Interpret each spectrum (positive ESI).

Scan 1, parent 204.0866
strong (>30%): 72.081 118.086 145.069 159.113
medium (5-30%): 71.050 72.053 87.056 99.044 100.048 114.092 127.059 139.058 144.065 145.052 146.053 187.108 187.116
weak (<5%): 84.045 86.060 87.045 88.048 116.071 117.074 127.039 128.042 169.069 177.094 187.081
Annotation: Ion C8H14NO5+, likely [M+H]+ of C8H13NO5; structure open. Likely class: Carboxylic acids and derivatives. RT = 99 s.
Assigned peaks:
m/z 144.065 C6H10NO3+ (loss of C2H4O2)
m/z 118.086 C5H12NO2+ (loss of C3H2O3)
m/z 116.071 C5H10NO2+ (loss of C3H4O3)
m/z 114.092 C6H12NO+ (loss of C2H2O4)
m/z 99.044 C5H7O2+
m/z 86.060 C4H8NO+
m/z 84.045 C4H6NO+
m/z 72.081 C4H10N+
m/z 71.050 C4H7O+

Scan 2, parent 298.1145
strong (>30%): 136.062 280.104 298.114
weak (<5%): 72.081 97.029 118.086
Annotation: Composition C11H16N5O5+; not identified further. RT = 99 s.
Assigned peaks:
m/z 298.114 precursor
m/z 280.104 C11H14N5O4+ (loss of H2O)
m/z 136.062 C5H6N5+

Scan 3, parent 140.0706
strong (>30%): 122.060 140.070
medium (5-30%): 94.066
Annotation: Composition C7H10NO2+; not identified further. RT = 102 s.
Assigned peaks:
m/z 140.070 precursor
m/z 122.060 C7H8NO+ (loss of H2O)
m/z 94.066 C6H8N+ (loss of CH2O2)

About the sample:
Acquired on: Q Exactive
Run details: run type: medium control; medium: modified maltose-yeast extract-malt extract agar
Project: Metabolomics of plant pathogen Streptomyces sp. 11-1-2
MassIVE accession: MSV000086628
